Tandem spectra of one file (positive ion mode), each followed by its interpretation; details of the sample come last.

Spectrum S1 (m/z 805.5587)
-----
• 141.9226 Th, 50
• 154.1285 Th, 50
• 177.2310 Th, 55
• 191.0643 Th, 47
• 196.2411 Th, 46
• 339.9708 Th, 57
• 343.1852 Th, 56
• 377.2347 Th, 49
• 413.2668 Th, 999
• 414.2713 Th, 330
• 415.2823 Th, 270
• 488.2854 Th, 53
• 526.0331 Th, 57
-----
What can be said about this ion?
No confident match or formula. Retention 5.0 min.

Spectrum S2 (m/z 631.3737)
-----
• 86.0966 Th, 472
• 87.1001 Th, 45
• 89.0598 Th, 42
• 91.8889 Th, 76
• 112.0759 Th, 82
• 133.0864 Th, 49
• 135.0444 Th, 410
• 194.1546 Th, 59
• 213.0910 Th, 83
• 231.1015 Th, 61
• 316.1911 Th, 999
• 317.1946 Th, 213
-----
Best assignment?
Ion formula C38H51N2O6+; adduct and structure open. Class: Benzodioxoles. Retention 5.1 min.
Assigned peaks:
86.0966 C5H12N+
112.0759 C6H10NO+
135.0444 C8H7O2+
194.1546 C12H20NO+
213.0910 C14H13O2+
231.1015 C14H15O3+
316.1911 C19H26NO3+

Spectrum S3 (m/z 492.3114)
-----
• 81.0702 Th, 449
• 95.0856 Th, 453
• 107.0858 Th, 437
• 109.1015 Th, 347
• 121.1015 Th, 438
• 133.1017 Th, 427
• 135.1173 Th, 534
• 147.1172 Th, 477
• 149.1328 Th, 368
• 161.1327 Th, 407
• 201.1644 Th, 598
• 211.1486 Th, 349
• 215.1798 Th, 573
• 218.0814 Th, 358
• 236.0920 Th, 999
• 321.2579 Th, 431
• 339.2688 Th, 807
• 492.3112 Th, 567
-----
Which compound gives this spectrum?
Ion formula probably C31H42NO4+. Class: Steroids and steroid derivatives. Retention 4.8 min.
Assigned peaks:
81.0702 C6H9+
95.0856 C7H11+
107.0858 C8H11+
109.1015 C8H13+
121.1015 C9H13+
133.1017 C10H13+
135.1173 C10H15+
147.1172 C11H15+
149.1328 C11H17+
161.1327 C12H17+
201.1644 C15H21+
211.1486 C16H19+
215.1798 C16H23+
218.0814 C12H12NO3+
236.0920 C12H14NO4+
321.2579 C24H33+
339.2688 C24H35O+
492.3112 C31H42NO4+ (precursor)

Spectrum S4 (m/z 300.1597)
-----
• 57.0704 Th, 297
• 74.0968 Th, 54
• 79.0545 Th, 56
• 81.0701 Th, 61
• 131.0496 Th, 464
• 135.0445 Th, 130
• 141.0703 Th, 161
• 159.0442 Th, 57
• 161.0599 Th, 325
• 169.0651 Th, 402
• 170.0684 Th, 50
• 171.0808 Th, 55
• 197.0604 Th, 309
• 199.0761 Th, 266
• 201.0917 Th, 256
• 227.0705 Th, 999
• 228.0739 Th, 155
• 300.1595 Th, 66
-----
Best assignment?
Ion formula C18H22NO3+; adduct and structure open. Class: Benzodioxoles. Retention 4.9 min.
Assigned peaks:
57.0704 C4H9+
74.0968 C4H12N+
79.0545 C6H7+
81.0701 C6H9+
131.0496 C9H7O+
135.0445 C8H7O2+
141.0703 C11H9+
159.0442 C10H7O2+
161.0599 C10H9O2+
169.0651 C12H9O+
171.0808 C12H11O+
197.0604 C13H9O2+
199.0761 C13H11O2+
201.0917 C13H13O2+
227.0705 C14H11O3+
300.1595 C18H22NO3+ (precursor)

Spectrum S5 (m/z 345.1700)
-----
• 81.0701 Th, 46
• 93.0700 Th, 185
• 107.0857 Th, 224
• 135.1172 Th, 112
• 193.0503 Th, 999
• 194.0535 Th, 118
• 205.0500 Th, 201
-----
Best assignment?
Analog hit: Anisocoumarin h | CC(C)=CC(O)CC(C)=CCOc1ccc2ccc(=O)oc2c1 | [M+H]+ | delta +30.0106 | +CH2O. Likely C20H24O5, observed as [M+H]+. The formula is firmer than the structure. Retention 4.9 min.
Assigned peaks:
81.0701 C6H9+
93.0700 C7H9+
107.0857 C8H11+
135.1172 C10H15+
193.0503 C10H9O4+
205.0500 C11H9O4+

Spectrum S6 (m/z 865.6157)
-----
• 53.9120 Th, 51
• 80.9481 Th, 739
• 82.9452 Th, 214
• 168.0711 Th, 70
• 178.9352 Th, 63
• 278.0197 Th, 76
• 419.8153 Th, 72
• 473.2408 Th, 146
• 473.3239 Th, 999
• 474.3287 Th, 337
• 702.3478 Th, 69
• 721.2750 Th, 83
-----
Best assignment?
No annotation. Retention 5.0 min.

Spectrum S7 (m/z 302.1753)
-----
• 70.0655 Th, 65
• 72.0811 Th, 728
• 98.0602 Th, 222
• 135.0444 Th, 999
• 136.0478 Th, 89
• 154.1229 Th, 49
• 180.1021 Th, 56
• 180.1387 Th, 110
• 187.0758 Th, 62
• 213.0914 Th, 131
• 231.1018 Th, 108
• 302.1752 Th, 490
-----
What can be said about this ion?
Ion formula C18H24NO3+; adduct and structure open. Class: Benzodioxoles. Retention 4.7 min.
Assigned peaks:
70.0655 C4H8N+
72.0811 C4H10N+
98.0602 C5H8NO+
135.0444 C8H7O2+
154.1229 C9H16NO+
180.1021 C10H14NO2+
180.1387 C11H18NO+
187.0758 C12H11O2+
213.0914 C14H13O2+
231.1018 C14H15O3+
302.1752 C18H24NO3+ (precursor)

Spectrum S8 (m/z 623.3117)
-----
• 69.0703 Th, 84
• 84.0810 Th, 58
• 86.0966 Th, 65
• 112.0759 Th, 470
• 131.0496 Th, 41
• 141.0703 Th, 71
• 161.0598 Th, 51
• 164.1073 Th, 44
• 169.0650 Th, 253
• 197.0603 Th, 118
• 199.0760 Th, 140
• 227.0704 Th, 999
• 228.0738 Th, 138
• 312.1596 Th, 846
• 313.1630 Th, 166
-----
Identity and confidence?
Ion formula C38H43N2O6+; adduct and structure open. Class: Benzodioxoles. Retention 5.0 min.
Assigned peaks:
69.0703 C5H9+
84.0810 C5H10N+
86.0966 C5H12N+
112.0759 C6H10NO+
131.0496 C9H7O+
141.0703 C11H9+
161.0598 C10H9O2+
164.1073 C10H14NO+
169.0650 C12H9O+
197.0603 C13H9O2+
199.0760 C13H11O2+
227.0704 C14H11O3+
312.1596 C19H22NO3+

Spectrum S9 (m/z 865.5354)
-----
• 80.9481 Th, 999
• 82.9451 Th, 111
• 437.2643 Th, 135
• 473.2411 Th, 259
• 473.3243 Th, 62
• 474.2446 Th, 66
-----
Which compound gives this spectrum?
Not annotated. Retention 4.9 min.

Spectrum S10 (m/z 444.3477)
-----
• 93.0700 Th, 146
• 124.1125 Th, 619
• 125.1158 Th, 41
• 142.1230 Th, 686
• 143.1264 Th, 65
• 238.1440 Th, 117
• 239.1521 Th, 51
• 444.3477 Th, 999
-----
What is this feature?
Ion formula probably C28H46NO3+. Retention 4.8 min.
Assigned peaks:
93.0700 C7H9+
124.1125 C8H14N+
142.1230 C8H16NO+
238.1440 C13H20NO3+
444.3477 C28H46NO3+ (precursor)

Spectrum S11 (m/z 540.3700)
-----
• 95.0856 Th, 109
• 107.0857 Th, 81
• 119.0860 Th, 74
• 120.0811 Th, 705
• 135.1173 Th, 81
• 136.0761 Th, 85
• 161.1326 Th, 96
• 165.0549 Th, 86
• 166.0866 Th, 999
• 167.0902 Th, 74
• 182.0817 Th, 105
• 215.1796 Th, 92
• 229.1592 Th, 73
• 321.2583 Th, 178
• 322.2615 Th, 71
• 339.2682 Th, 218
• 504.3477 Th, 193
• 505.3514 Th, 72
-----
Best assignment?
Level 2: Phe-DCA | C33H49NO5 | [M+H]+ | CC(CCC(=O)NC(Cc1ccccc1)C(=O)O)C1CCC2C3CCC4CC(O)CCC4(C)C3CC(O)C12C Ambiguous: Phenylalanine conjugated chenodeoxycholic acid (CC(CCC(=O)NC(Cc1ccccc1)C(=O)O)C1CCC2C3C(O)CC4CC(O)CCC4(C)C3CCC12C) fits too. Retention 5.2 min.
Assigned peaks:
95.0856 C7H11+
107.0857 C8H11+
119.0860 C9H11+
120.0811 C8H10N+
135.1173 C10H15+
161.1326 C12H17+
166.0866 C9H12NO2+
215.1796 C16H23+
229.1592 C16H21O+
321.2583 C24H33+
339.2682 C24H35O+
504.3477 C33H46NO3+

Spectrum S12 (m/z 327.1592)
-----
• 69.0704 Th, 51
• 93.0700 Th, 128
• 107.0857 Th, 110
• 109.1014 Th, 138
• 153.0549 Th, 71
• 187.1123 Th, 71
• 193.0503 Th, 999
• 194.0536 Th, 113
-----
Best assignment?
Ion formula C20H23O4+; adduct and structure open. Retention 4.8 min.
Assigned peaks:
69.0704 C5H9+
93.0700 C7H9+
107.0857 C8H11+
109.1014 C8H13+
153.0549 C8H9O3+
187.1123 C13H15O+
193.0503 C10H9O4+

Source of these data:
Organism or sample type: Homo sapiens
MS platform: Q Exactive
Preparation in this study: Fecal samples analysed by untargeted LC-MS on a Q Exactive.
Clinical group: inflammatory bowel disease
Material: feces
Project: IBD Stool Samples Metabolomics
Repository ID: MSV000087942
